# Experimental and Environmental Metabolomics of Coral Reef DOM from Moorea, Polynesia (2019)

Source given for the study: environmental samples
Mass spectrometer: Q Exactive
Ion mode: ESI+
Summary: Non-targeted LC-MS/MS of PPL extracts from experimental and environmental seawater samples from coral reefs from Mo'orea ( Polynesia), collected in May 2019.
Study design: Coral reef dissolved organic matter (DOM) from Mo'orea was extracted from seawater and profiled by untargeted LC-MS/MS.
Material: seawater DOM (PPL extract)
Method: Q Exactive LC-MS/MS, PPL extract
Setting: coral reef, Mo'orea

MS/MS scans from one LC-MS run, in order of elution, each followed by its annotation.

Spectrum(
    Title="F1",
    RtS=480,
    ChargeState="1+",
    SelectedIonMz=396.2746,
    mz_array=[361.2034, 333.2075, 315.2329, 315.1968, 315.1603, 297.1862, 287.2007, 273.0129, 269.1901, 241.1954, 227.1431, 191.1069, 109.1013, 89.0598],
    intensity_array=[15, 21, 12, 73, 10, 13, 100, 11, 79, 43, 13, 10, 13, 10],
    annotation=["", "", "C21H31O2+ (CH7NO3 lost)", "", "", "", "C19H27O2+", "", "C19H25O+", "", "", "C12H15O2+", "C8H13+", ""]
)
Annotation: Ion C22H38NO5+, likely [M+NH4]+ of C22H34O5; structure open. (p = 0.98)

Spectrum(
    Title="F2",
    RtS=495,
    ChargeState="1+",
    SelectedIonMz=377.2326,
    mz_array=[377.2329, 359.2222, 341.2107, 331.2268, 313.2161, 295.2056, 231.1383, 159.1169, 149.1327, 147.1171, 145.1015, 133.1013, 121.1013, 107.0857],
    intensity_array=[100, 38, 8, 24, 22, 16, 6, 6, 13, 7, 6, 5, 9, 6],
    annotation=["C22H33O5+ precursor", "C22H31O4+ (H2O lost)", "C22H29O3+ (2 H2O lost)", "C21H31O3+ (CH2O2 lost)", "C21H29O2+ (CH2O2 + H2O lost)", "C21H27O+ (CH6O4 lost)", "", "C12H15+", "C11H17+", "C11H15+", "C11H13+", "", "C9H13+", "C8H11+"]
)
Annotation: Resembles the [M+H]+ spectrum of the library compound (C=CC1(C)CC(O)C2(CCC3C(C)(C(=O)O)CCCC3(C)C2=O)C1, m/z 335.2217); the precursor differs by +C2H2O. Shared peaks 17, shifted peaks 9. Formula C22H32O5, [M+H]+. The formula is firmer than the structure.

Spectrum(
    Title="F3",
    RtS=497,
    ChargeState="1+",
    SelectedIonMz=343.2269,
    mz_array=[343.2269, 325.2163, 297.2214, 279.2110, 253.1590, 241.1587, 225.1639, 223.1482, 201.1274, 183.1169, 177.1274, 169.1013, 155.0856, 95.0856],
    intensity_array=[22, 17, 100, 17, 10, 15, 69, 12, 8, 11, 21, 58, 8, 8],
    annotation=["C22H31O3+ precursor", "C22H29O2+ (H2O lost)", "C21H29O+ (CH2O2 lost)", "C21H27+ (CH2O2 + H2O lost)", "C18H21O+ (C4H10O2 lost)", "C17H21O+", "C17H21+", "C17H19+", "C14H17O+", "C14H15+", "C12H17O+", "C13H13+", "C12H11+", "C7H11+"]
)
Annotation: Ion formula C22H31O3+; adduct and structure open. (p = 1.00)

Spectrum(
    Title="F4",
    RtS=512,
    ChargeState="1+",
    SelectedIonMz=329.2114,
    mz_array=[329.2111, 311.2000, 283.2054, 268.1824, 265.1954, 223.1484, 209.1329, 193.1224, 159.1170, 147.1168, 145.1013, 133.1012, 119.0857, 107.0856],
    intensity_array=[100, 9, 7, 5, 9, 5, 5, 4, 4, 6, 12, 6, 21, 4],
    annotation=["C21H29O3+ precursor", "C21H27O2+ (H2O lost)", "C20H27O+ (CH2O2 lost)", "", "C20H25+ (CH2O2 + H2O lost)", "C17H19+", "C16H17+", "", "C12H15+", "C11H15+", "C11H13+", "", "C9H11+", "C8H11+"]
)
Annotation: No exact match. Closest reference: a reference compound, CC1(C(=O)O)CCCC2(C)C1CCC13CC(CCC21)C1(CO)OC31 ([M+H-H2O]+ 317.2111), shifted by +12.0000 (+C). 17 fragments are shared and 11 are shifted. That gives C21H29O3+. Treat the relationship as a lead only.

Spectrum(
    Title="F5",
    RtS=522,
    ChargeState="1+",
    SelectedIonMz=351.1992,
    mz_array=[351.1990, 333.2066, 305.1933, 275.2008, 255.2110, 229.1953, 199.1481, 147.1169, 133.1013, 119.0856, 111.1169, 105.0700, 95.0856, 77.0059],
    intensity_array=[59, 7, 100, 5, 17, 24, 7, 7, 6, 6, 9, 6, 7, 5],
    annotation=["C20H31O3S+ precursor", "", "C19H29OS+ (CH2O2 lost)", "C18H27O2+ (C2H4OS lost)", "C19H27+ (CH4O3S lost)", "C17H25+", "C15H19+", "C11H15+", "", "C9H11+", "C8H15+", "C8H9+", "C7H11+", "C2H5OS+"]
)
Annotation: Tentative composition C20H31O3S+. (p = 0.72)

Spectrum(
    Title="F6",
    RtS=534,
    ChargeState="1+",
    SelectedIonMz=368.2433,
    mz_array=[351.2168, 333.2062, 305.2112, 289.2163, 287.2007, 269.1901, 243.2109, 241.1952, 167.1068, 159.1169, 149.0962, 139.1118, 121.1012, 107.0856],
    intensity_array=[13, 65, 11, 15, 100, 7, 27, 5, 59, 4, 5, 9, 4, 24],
    annotation=["C20H31O5+ (NH3 lost)", "C20H29O4+ (H2O + NH3 lost)", "C19H29O3+ (CH5NO2 lost)", "C19H29O2+ (CH5NO3 lost)", "C19H27O2+ (CH7NO3 lost)", "C19H25O+ (CH9NO4 lost)", "C18H27+", "C18H25+", "C10H15O2+", "C12H15+", "C10H13O+", "C9H15O+", "C9H13+", "C8H11+"]
)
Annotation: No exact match. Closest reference: 9-hydroxy-7-(2-hydroxypropan-2-yl)-1,4a-dimethyl-2,3,4,9,10,10a-hexahydrophenanthrene-1-carboxylic acid, CC(C)(O)c1ccc2c(c1)C(O)CC1C(C)(C(=O)O)CCCC21C ([M+NH4]+ 350.2326), shifted by +18.0106 (+H2O). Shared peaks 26, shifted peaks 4. Ion formula C20H34NO5+. The formula is firmer than the structure.

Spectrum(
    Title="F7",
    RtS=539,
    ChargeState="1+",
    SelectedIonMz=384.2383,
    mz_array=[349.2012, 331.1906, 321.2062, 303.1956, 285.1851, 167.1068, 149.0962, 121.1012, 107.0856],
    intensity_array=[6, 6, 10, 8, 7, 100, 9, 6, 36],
    annotation=["", "C20H27O4+ (2 H2O + NH3 lost)", "C19H29O4+ (CH5NO2 lost)", "C19H27O3+ (CH7NO3 lost)", "C19H25O2+ (CH9NO4 lost)", "C10H15O2+", "C10H13O+", "C9H13+", "C8H11+"]
)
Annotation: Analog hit: 9-hydroxy-7-(2-hydroxypropan-2-yl)-1,4a-dimethyl-2,3,4,9,10,10a-hexahydrophenanthrene-1-carboxylic acid | CC(C)(O)c1ccc2c(c1)C(O)CC1C(C)(C(=O)O)CCCC21C | [M+NH4]+ | delta +34.0055 | +H2O2. 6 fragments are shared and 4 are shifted. That gives C20H30O6 ([M+NH4]+). Suggests two hydroxyls across a double bond. The link is tentative.

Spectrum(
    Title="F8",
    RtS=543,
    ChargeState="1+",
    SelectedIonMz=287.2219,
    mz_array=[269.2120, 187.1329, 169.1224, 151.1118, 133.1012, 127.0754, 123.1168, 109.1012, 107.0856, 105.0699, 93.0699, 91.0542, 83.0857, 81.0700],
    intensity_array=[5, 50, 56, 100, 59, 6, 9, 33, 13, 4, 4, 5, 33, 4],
    annotation=["C16H29O3+ (H2O lost)", "C10H19O3+", "C10H17O2+", "C10H15O+", "", "C7H11O2+", "C9H15+", "C8H13+", "C8H11+", "", "C7H9+", "C7H7+", "C6H11+", "C6H9+"]
)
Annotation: Ion C16H31O4+, likely [M+H]+ of C16H30O4; structure open. (p = 0.80)

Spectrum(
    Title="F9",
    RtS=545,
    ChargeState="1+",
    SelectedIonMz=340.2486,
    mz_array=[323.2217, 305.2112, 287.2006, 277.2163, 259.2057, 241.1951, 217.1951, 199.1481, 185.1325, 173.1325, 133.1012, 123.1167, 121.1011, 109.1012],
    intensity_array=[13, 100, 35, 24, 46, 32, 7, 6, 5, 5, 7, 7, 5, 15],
    annotation=["C19H31O4+ (NH3 lost)", "C19H29O3+ (H2O + NH3 lost)", "C19H27O2+ (2 H2O + NH3 lost)", "C18H29O2+ (CH5NO2 lost)", "C18H27O+ (CH7NO3 lost)", "C18H25+ (CH9NO4 lost)", "C16H25+", "", "C14H17+", "C13H17+", "", "C9H15+", "C9H13+", ""]
)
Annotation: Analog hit: Isolactarorufin | CC1(C)CC2C(C1)C(C)(O)C13CC1(COC3=O)C2O | [M+NH4]+ | delta +56.0626 | +C4H8. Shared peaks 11, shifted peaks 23. So [M+NH4]+ of C19H30O4. Treat the relationship as a lead only.

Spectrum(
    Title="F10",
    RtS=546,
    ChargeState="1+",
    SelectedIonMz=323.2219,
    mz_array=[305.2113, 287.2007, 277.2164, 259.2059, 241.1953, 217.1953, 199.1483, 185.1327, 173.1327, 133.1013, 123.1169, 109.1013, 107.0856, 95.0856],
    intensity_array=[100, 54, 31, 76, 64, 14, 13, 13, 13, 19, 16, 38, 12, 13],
    annotation=["C19H29O3+ (H2O lost)", "C19H27O2+ (2 H2O lost)", "C18H29O2+ (CH2O2 lost)", "C18H27O+ (CH2O2 + H2O lost)", "C18H25+ (CH6O4 lost)", "C16H25+", "", "", "C13H17+", "", "C9H15+", "C8H13+", "C8H11+", "C7H11+"]
)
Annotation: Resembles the [M+H]+ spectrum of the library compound (C=CC1(C)CC(O)C2(CCC3C(C)(C(=O)O)CCCC3(C)C2=O)C1, m/z 335.2217); the precursor differs by -C. 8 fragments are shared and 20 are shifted. So [M+H]+ of C19H30O4. Treat the relationship as a lead only.

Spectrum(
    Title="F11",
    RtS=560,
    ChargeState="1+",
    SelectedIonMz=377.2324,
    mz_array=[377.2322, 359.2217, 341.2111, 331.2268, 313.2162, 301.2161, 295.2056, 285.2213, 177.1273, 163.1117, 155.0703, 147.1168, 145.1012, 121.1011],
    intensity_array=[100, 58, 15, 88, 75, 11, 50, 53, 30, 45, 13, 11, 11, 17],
    annotation=["C22H33O5+ precursor", "C22H31O4+ (H2O lost)", "C22H29O3+ (2 H2O lost)", "C21H31O3+ (CH2O2 lost)", "C21H29O2+ (CH2O2 + H2O lost)", "", "C21H27O+ (CH6O4 lost)", "C20H29O+ (C2H4O4 lost)", "C12H17O+", "C11H15O+", "", "C11H15+", "C11H13+", "C9H13+"]
)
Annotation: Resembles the [M+H]+ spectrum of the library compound (C=CC1(C)CC(O)C2(CCC3C(C)(C(=O)O)CCCC3(C)C2=O)C1, m/z 335.2217); the precursor differs by +C2H2O. (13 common, 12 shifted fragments) So [M+H]+ of C22H32O5. The formula is firmer than the structure.

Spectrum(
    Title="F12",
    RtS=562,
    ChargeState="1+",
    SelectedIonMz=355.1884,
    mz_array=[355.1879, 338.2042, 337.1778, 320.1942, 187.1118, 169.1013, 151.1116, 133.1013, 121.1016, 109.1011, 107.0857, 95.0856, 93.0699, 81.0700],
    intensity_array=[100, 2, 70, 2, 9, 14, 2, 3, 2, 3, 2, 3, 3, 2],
    annotation=["C20H28NaO4+ precursor", "", "C20H26NaO3+ (H2O lost)", "", "C13H15O+", "C13H13+", "", "", "", "C8H13+", "", "C7H11+", "C7H9+", ""]
)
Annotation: Ion C20H28NaO4+, likely [M+Na]+ of C20H28O4; structure open. (p = 0.98).
Structure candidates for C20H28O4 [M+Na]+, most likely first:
  CC(C)(O)c1ccc2c(c1)C(O)CC1C(C)(C(=O)O)CCCC21C (0.15)
  not listed (0.85)

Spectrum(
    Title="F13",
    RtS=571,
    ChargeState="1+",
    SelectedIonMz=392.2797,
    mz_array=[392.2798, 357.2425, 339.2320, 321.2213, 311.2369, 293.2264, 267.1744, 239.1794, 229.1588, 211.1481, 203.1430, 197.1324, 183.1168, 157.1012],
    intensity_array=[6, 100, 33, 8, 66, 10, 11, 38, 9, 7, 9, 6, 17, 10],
    annotation=["C23H38NO4+ precursor", "C23H33O3+ (H2O + NH3 lost)", "C23H31O2+ (2 H2O + NH3 lost)", "C23H29O+ (H9NO3 lost)", "C22H31O+ (CH7NO3 lost)", "C22H29+ (CH9NO4 lost)", "", "", "C16H21O+", "C16H19+", "C14H19O+", "C15H17+", "C14H15+", "C12H13+"]
)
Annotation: Ion C23H38NO4+, likely [M+NH4]+ of C23H34O4; structure open. (p = 0.99)

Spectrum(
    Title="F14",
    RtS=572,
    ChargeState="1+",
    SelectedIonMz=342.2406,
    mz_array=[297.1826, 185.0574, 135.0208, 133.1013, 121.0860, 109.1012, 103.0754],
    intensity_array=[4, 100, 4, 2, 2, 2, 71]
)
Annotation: Not annotated.

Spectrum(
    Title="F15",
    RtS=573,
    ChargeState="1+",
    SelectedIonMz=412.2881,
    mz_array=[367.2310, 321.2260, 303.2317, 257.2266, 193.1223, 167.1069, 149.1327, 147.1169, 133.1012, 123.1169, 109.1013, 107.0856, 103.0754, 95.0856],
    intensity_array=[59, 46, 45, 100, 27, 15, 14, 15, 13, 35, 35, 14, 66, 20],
    annotation=["C21H35O3S+ (C2H7N lost)", "", "C20H31O2+", "C19H29+", "C12H17O2+", "C10H15O2+", "C11H17+", "C11H15+", "", "C9H15+", "C8H13+", "C8H11+", "C5H11O2+", "C7H11+"]
)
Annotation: Ion formula C23H42NO3S+; adduct and structure open. (p = 0.96)

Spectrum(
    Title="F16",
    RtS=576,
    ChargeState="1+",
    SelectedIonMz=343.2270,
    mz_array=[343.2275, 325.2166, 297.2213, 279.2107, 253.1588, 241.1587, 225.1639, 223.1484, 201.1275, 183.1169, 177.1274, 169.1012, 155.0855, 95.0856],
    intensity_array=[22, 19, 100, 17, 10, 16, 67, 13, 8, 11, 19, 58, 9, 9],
    annotation=["C22H31O3+ precursor", "C22H29O2+ (H2O lost)", "C21H29O+ (CH2O2 lost)", "C21H27+ (CH2O2 + H2O lost)", "C18H21O+ (C4H10O2 lost)", "C17H21O+", "C17H21+", "C17H19+", "C14H17O+", "C14H15+", "C12H17O+", "C13H13+", "C12H11+", "C7H11+"]
)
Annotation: Ion formula C22H31O3+; adduct and structure open. (p = 1.00)

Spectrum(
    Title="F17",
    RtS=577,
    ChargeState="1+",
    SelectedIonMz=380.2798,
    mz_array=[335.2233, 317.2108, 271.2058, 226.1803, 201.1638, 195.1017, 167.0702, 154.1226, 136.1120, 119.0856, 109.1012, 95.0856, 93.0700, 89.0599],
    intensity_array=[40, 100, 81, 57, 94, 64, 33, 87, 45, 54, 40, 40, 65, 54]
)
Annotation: Not annotated.

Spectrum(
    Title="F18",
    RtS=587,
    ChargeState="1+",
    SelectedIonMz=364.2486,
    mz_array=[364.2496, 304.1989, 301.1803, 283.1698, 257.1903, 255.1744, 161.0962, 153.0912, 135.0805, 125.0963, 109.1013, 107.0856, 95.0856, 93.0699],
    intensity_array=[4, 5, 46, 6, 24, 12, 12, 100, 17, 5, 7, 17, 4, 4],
    annotation=["C21H34NO4+ precursor", "", "C19H25O3+ (C2H9NO lost)", "C19H23O2+ (C2H11NO2 lost)", "C18H25O+", "C18H23O+", "C11H13O+", "C9H13O2+", "C9H11O+", "C8H13O+", "C8H13+", "C8H11+", "C7H11+", ""]
)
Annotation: Ion formula C21H34NO4+; adduct and structure open. (p = 0.98)

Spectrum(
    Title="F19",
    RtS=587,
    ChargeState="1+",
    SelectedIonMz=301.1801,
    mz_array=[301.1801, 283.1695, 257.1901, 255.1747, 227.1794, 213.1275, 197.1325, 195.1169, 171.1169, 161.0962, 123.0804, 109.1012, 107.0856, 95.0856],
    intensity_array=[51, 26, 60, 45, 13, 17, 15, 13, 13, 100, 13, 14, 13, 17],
    annotation=["C19H25O3+ precursor", "C19H23O2+ (H2O lost)", "C18H25O+ (CO2 lost)", "C18H23O+ (CH2O2 lost)", "C17H23+ (C2H2O3 lost)", "C15H17O+ (C4H8O2 lost)", "C15H17+", "C15H15+", "C13H15+", "C11H13O+", "C8H11O+", "C8H13+", "C8H11+", "C7H11+"]
)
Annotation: Ion formula C19H25O3+; adduct and structure open. (p = 1.00) Possibly an in-source product of F18.

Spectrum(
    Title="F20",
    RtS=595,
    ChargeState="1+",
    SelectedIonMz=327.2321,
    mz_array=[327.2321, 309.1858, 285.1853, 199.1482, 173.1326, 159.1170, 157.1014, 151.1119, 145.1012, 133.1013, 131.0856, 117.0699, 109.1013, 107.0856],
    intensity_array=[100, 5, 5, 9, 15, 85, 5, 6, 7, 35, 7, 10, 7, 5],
    annotation=["C22H31O2+ precursor", "", "C19H25O2+ (C3H6 lost)", "C15H19+", "C13H17+", "C12H15+", "C12H13+", "C10H15O+", "C11H13+", "", "C10H11+", "C9H9+", "C8H13+", "C8H11+"]
)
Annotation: Ion formula C22H31O2+; adduct and structure open. (p = 1.00)

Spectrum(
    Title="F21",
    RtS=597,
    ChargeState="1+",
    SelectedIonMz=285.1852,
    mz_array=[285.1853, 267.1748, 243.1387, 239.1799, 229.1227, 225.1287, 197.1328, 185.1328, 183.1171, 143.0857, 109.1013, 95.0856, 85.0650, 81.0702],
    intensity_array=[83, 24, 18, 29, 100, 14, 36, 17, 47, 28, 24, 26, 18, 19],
    annotation=["C19H25O2+ precursor", "C19H23O+ (H2O lost)", "C16H19O2+ (C3H6 lost)", "C18H23+ (CH2O2 lost)", "C15H17O2+ (C4H8 lost)", "", "C15H17+ (C4H8O2 lost)", "C14H17+", "C14H15+", "C11H11+", "C8H13+", "C7H11+", "C5H9O+", "C6H9+"]
)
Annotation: Ion formula C19H25O2+; adduct and structure open. (p = 1.00)

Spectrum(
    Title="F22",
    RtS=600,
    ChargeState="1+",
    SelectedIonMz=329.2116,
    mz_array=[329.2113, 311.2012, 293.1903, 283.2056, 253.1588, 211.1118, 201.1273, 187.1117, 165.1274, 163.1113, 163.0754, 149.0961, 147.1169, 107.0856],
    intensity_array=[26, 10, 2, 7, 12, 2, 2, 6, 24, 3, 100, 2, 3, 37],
    annotation=["C21H29O3+ precursor", "C21H27O2+ (H2O lost)", "", "C20H27O+ (CH2O2 lost)", "C18H21O+ (C3H8O2 lost)", "", "", "C13H15O+", "C11H17O+", "", "C10H11O2+", "", "", "C8H11+"]
)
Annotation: Ion formula C21H29O3+; adduct and structure open. (p = 1.00)

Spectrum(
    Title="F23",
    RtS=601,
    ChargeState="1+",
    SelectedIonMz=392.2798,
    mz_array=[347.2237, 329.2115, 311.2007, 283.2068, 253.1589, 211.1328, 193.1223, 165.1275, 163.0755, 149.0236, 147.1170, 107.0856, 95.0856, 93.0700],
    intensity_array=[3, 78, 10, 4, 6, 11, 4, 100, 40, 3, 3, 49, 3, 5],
    annotation=["", "C21H29O3+ (C2H9NO lost)", "C21H27O2+ (C2H11NO2 lost)", "C20H27O+", "", "C12H19O3+", "", "C11H17O+", "C10H11O2+", "", "", "C8H11+", "", "C7H9+"]
)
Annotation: Tentative composition C23H38NO4+. (p = 0.89)

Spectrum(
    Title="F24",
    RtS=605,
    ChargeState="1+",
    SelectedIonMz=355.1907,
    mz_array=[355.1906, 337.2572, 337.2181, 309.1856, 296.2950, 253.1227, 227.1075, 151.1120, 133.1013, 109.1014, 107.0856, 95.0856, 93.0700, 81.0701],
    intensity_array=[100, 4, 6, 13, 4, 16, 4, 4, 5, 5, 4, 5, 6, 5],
    annotation=["C22H27O4+ precursor", "", "", "C21H25O2+ (CH2O2 lost)", "", "C17H17O2+", "C15H15O2+", "C10H15O+", "", "C8H13+", "C8H11+", "C7H11+", "C7H9+", "C6H9+"]
)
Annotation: Ion formula C22H27O4+; adduct and structure open. (p = 1.00)

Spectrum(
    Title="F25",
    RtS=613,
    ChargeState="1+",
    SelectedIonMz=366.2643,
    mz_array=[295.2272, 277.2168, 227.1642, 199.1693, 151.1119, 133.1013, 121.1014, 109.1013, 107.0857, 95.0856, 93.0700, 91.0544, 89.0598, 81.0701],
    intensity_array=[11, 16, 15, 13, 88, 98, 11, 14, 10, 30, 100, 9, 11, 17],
    annotation=["C18H31O3+ (C3H5NO lost)", "C18H29O2+ (C3H7NO2 lost)", "C13H23O3+", "C12H23O2+", "C10H15O+", "", "C9H13+", "C8H13+", "C8H11+", "C7H11+", "C7H9+", "C7H7+", "", "C6H9+"]
)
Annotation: Ion formula C21H36NO4+; adduct and structure open. (p = 1.00)

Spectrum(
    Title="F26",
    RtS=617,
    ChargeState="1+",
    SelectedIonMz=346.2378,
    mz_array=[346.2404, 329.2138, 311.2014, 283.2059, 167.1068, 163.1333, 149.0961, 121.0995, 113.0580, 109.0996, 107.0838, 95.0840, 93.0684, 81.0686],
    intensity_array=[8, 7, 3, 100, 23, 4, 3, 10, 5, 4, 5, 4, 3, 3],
    annotation=["C21H32NO3+ precursor", "", "", "C20H27O+ (CH5NO2 lost)", "C10H15O2+", "", "", "", "", "", "", "", "", ""]
)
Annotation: Ion formula C21H32NO3+; adduct and structure open. (p = 0.98)

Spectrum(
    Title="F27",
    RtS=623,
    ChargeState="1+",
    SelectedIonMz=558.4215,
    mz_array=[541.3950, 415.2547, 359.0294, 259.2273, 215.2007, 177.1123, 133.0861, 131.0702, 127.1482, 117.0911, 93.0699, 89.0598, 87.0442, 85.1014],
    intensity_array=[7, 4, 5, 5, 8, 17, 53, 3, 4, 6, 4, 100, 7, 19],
    annotation=["C27H57O10+ (NH3 lost)", "", "", "C15H31O3+", "C13H27O2+", "C8H17O4+", "", "", "", "C6H13O2+", "", "C4H9O2+", "C4H7O2+", "C6H13+"]
)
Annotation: Ion formula C27H60NO10+; adduct and structure open. (p = 1.00)

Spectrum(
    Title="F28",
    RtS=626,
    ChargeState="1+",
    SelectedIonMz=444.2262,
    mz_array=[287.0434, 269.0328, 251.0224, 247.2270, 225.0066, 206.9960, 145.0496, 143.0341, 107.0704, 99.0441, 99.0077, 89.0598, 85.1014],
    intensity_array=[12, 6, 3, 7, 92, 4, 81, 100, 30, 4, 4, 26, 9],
    annotation=["C8H15O9S+", "", "", "C14H31O3+", "C6H9O7S+", "C6H7O6S+", "C6H9O4+", "C6H7O4+", "C4H11O3+", "C5H7O2+", "C4H3O3+", "C4H9O2+", "C6H13+"]
)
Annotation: Ion C18H38NO9S+, likely [M+NH4]+ of C18H34O9S; structure open. Class: Fatty Acyls. (p = 0.96).
Structure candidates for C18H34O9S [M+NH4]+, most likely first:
  CCCCCCCCCCOCCOCCOC(=O)CC(C(=O)O)S(=O)(=O)O (in silico) (0.08)
  CCCCCCCCCCOCCOCCOC(=O)C(CC(=O)O)S(=O)(=O)O (in silico) (0.05)
  not listed (0.87)

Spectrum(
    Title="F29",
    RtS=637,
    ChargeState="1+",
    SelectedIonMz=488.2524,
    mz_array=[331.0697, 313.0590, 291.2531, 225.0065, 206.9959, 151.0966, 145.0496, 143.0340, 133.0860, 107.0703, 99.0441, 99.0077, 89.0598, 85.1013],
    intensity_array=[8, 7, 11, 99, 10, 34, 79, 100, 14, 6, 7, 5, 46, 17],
    annotation=["C10H19O10S+", "", "C16H35O4+", "C6H9O7S+", "C6H7O6S+", "C6H15O4+", "C6H9O4+", "C6H7O4+", "", "C4H11O3+", "C5H7O2+", "C4H3O3+", "C4H9O2+", "C6H13+"]
)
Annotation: Ion C20H42NO10S+, likely [M+NH4]+ of C20H38O10S; structure open. (p = 0.97).
Structure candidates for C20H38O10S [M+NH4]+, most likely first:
  CCCCCCCCCCOCCOCCOCCOC(=O)CC(C(=O)O)S(=O)(=O)O (in silico) (0.08)
  CCCCCCCCCCOCCOCCOCCOC(=O)C(CC(=O)O)S(=O)(=O)O (in silico) (0.06)
  not listed (0.86)

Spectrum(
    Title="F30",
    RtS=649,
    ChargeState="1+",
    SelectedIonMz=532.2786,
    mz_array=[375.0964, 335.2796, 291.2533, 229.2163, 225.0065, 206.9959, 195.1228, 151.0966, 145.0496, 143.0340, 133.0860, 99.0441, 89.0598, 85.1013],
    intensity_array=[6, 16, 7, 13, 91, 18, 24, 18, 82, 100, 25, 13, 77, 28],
    annotation=["C12H23O11S+", "C18H39O5+", "C16H35O4+", "C14H29O2+", "C6H9O7S+", "C6H7O6S+", "C8H19O5+", "C6H15O4+", "C6H9O4+", "C6H7O4+", "", "C5H7O2+", "C4H9O2+", "C6H13+"]
)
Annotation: Ion C22H46NO11S+, likely [M+NH4]+ of C22H42O11S; structure open. Class: Fatty Acyls. (p = 0.94)

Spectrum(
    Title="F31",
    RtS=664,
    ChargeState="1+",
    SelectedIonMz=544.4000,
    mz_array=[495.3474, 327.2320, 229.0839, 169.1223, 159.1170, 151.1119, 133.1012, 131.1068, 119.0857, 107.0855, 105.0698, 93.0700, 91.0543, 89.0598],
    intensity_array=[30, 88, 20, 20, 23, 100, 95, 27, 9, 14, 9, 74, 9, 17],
    annotation=["C32H47O4+ (CH7NO lost)", "C22H31O2+", "", "C10H17O2+", "C12H15+", "C10H15O+", "", "C7H15O2+", "C9H11+", "C8H11+", "C8H9+", "C7H9+", "C7H7+", ""]
)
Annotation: Ion formula C33H54NO5+; adduct and structure open. (p = 0.98)

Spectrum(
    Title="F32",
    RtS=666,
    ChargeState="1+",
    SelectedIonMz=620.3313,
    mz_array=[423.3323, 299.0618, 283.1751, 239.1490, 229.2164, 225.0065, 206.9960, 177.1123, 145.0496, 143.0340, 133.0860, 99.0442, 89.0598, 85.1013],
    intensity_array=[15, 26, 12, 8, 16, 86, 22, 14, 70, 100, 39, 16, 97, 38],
    annotation=["C22H47O7+", "C9H15O11+", "C12H27O7+", "C10H23O6+", "C14H29O2+", "C6H9O7S+", "C6H7O6S+", "C8H17O4+", "C6H9O4+", "C6H7O4+", "", "C5H7O2+", "C4H9O2+", "C6H13+"]
)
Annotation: Ion C26H54NO13S+, likely [M+NH4]+ of C26H50O13S; structure open. Class: Fatty Acyls. (p = 0.94).
Structure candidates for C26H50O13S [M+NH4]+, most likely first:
  CCCCCCCCCCOCCOCCOCCOCCOCCOCCOC(=O)C(CC(=O)O)S(=O)(=O)O (in silico) (0.06)
  CCCCCCCCCCOCCOCCOCCOCCOCCOCCOC(=O)CC(C(=O)O)S(=O)(=O)O (in silico) (0.05)
  not listed (0.89)

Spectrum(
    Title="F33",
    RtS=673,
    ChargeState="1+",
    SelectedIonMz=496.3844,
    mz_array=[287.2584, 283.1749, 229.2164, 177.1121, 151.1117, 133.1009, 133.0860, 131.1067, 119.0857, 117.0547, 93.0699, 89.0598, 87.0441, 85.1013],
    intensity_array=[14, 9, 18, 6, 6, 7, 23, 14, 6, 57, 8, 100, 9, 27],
    annotation=["C17H35O3+", "C12H27O7+", "C14H29O2+", "C8H17O4+", "C10H15O+", "", "", "C7H15O2+", "C9H11+", "C5H9O3+", "C7H9+", "C4H9O2+", "C4H7O2+", "C6H13+"]
)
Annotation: Ion C25H54NO8+, likely [M+NH4]+ of C25H50O8; structure open. (p = 0.92)
